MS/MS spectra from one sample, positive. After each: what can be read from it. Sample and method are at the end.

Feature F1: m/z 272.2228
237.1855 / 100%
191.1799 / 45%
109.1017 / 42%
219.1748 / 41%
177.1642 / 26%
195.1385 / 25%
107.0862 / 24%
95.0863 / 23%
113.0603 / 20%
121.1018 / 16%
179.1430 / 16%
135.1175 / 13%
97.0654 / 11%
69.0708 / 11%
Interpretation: Ion formula C15H30NO3+; adduct and structure open. (p = 1.00). Retention 15.2 min.
Annotated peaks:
  69.0708 C5H9+
  95.0863 C7H11+
  97.0654 C6H9O+
  107.0862 C8H11+
  109.1017 C8H13+
  113.0603 C6H9O2+
  121.1018 C9H13+
  135.1175 C10H15+
  177.1642 C13H21+ (loss of C2H9NO3)
  191.1799 C14H23+ (loss of CH7NO3)
  195.1385 C12H19O2+ (loss of C3H11NO)
  219.1748 C15H23O+ (loss of 2 H2O + NH3)
  237.1855 C15H25O2+ (loss of H2O + NH3)

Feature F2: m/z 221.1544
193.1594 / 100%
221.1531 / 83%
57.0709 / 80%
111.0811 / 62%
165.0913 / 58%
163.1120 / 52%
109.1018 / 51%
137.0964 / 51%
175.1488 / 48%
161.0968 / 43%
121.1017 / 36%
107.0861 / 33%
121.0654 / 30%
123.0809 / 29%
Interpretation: No annotation. Retention 15.4 min.

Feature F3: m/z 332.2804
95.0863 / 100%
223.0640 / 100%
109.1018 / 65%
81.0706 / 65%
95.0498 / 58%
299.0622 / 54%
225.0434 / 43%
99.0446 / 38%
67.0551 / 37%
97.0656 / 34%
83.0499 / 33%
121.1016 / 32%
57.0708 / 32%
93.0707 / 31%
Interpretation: Ion C18H38NO4+, likely [M+NH4]+ of C18H34O4; structure open. (p = 0.94). Retention 15.5 min.
Annotated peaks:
  57.0708 C4H9+
  67.0551 C5H7+
  81.0706 C6H9+
  83.0499 C5H7O+
  93.0707 C7H9+
  95.0498 C6H7O+
  95.0863 C7H11+
  97.0656 C6H9O+
  99.0446 C5H7O2+
  109.1018 C8H13+
  121.1016 C9H13+

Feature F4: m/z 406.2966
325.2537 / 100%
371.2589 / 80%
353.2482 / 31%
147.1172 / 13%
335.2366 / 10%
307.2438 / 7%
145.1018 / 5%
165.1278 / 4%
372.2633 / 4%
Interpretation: Ion formula C24H40NO4+; adduct and structure open. Class: Steroids and steroid derivatives. (p = 1.00). Retention 15.7 min.
Annotated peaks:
  145.1018 C11H13+
  147.1172 C11H15+
  165.1278 C11H17O+
  307.2438 C23H31+ (loss of CH9NO4)
  325.2537 C23H33O+ (loss of CH7NO3)
  353.2482 C24H33O2+ (loss of 2 H2O + NH3)
  371.2589 C24H35O3+ (loss of H2O + NH3)

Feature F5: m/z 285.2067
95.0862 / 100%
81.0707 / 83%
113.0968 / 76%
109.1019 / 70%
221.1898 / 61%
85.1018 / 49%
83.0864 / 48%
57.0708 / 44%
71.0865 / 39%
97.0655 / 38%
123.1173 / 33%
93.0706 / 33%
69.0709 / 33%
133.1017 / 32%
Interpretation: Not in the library, but it fragments like Nephromopsic acid (CCCCCCCCCCCCCC1OC(=O)C(C)C1C(=O)O) offset by -42.0470 = -C3H6. That gives C16H28O4 ([M+H]+). The formula is firmer than the structure. Retention 15.6 min.
Annotated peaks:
  57.0708 C4H9+
  69.0709 C5H9+
  71.0865 C5H11+
  81.0707 C6H9+
  83.0864 C6H11+
  85.1018 C6H13+
  93.0706 C7H9+
  95.0862 C7H11+
  97.0655 C6H9O+
  109.1019 C8H13+
  123.1173 C9H15+
  133.1017 C10H13+

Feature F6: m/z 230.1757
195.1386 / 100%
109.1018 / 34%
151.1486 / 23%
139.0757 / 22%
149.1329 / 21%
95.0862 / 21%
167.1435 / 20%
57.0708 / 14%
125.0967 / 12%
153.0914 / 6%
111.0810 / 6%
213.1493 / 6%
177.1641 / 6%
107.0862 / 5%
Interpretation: Level 3: related to the [M+NH4]+ ion of 2-((1S)-1-Hydroxypentyl)-4-methoxy-2,3-dihydropyran-6-one, CCCCC(O)C1CC(OC)=CC(=O)O1, with +CH2 -O (-1.9793 Da). Ion C12H24NO3+, neutral C12H20O3. The formula is firmer than the structure. Retention 15.5 min.
Annotated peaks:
  95.0862 C7H11+
  107.0862 C8H11+
  109.1018 C8H13+
  111.0810 C7H11O+
  149.1329 C11H17+ (loss of CH7NO3)
  151.1486 C11H19+ (loss of CH5NO3)
  167.1435 C11H19O+ (loss of CH5NO2)
  195.1386 C12H19O2+ (loss of H2O + NH3)
  213.1493 C12H21O3+ (loss of NH3)

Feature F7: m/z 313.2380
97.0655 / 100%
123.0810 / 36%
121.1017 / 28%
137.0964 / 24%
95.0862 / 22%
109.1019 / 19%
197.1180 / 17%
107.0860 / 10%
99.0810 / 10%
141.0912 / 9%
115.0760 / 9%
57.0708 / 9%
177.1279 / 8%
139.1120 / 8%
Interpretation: Ion formula C18H33O4+; adduct and structure open. (p = 1.00). Retention 15.3 min.
Annotated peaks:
  57.0708 C4H9+
  95.0862 C7H11+
  97.0655 C6H9O+
  99.0810 C6H11O+
  107.0860 C8H11+
  109.1019 C8H13+
  115.0760 C6H11O2+
  121.1017 C9H13+
  137.0964 C9H13O+
  139.1120 C9H15O+
  141.0912 C8H13O2+
  197.1180 C11H17O3+

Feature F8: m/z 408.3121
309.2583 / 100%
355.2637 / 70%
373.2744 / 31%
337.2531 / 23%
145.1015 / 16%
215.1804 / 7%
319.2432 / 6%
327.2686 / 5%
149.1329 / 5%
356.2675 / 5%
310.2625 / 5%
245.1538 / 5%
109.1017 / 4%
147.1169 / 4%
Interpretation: Formula C24H38O4, ion [M+NH4]+. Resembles 12-Ketolithocholic acid (CC(CCC(=O)O)C1CCC2C3CCC4CC(O)CCC4(C)C3CC(=O)C12C) but not peak for peak; possibly an isomer. Belongs to Steroids and steroid derivatives. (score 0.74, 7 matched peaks). Retention 15.4 min.
Annotated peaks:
  109.1017 C8H13+
  309.2583 C23H33+ (loss of CH9NO4)
  337.2531 C24H33O+ (loss of H9NO3)
  355.2637 C24H35O2+ (loss of 2 H2O + NH3)
  373.2744 C24H37O3+ (loss of H2O + NH3)

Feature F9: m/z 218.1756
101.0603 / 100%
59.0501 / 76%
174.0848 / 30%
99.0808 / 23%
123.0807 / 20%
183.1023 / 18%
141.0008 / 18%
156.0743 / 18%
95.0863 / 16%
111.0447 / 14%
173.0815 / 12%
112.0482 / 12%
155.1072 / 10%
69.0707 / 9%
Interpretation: Ion C11H24NO3+, likely [M+NH4]+ of C11H20O3; structure open. (p = 0.91). Retention 15.4 min.
Annotated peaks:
  59.0501 C3H7O+
  69.0707 C5H9+
  95.0863 C7H11+
  99.0808 C6H11O+
  101.0603 C5H9O2+
  111.0447 C6H7O2+
  155.1072 C9H15O2+ (loss of C2H9NO)

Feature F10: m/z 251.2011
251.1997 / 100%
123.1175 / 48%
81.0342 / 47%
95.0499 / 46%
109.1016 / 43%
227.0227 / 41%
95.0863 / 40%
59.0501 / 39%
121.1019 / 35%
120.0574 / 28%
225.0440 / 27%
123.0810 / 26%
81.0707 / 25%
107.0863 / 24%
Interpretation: Ion C16H27O2+, likely [M+H]+ of C16H26O2; structure open. (p = 0.94). Retention 15.7 min.
Annotated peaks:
  59.0501 C3H7O+
  81.0342 C5H5O+
  81.0707 C6H9+
  95.0499 C6H7O+
  95.0863 C7H11+
  107.0863 C8H11+
  109.1016 C8H13+
  120.0574 C8H8O+•
  121.1019 C9H13+
  123.1175 C9H15+
  251.1997 C16H27O2+ precursor

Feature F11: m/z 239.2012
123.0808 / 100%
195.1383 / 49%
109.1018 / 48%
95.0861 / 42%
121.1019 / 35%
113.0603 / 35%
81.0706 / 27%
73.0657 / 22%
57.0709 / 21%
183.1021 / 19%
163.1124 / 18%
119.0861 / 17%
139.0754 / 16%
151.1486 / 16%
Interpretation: Ion formula C15H27O2+; adduct and structure open. (p = 1.00). Retention 15.5 min.
Annotated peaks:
  57.0709 C4H9+
  73.0657 C4H9O+
  81.0706 C6H9+
  95.0861 C7H11+
  109.1018 C8H13+
  113.0603 C6H9O2+
  119.0861 C9H11+
  121.1019 C9H13+
  139.0754 C8H11O2+
  151.1486 C11H19+ (loss of C4H8O2)
  195.1383 C12H19O2+ (loss of C3H8)

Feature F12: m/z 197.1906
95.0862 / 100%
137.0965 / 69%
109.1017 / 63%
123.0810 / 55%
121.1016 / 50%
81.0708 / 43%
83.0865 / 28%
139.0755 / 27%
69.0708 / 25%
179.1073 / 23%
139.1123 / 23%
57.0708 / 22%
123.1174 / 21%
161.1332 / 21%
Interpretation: Ion C13H25O+, likely [M+H]+ of C13H24O; structure open. (p = 0.91). Retention 15.7 min.
Annotated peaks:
  57.0708 C4H9+
  69.0708 C5H9+
  81.0708 C6H9+
  83.0865 C6H11+
  95.0862 C7H11+
  109.1017 C8H13+ (loss of C5H12O)
  123.1174 C9H15+ (loss of C4H10O)
  139.1123 C9H15O+ (loss of C4H10)

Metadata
Source given for the study: C57BL/6
Mass spectrometer: Q-Exactive
Study design: Fecal samples of C57BL/6 mice exposed to cadmium or arsenic in drinking water for two weeks, with controls.
Method: nanoLC Q-Exactive positive DDA
Study: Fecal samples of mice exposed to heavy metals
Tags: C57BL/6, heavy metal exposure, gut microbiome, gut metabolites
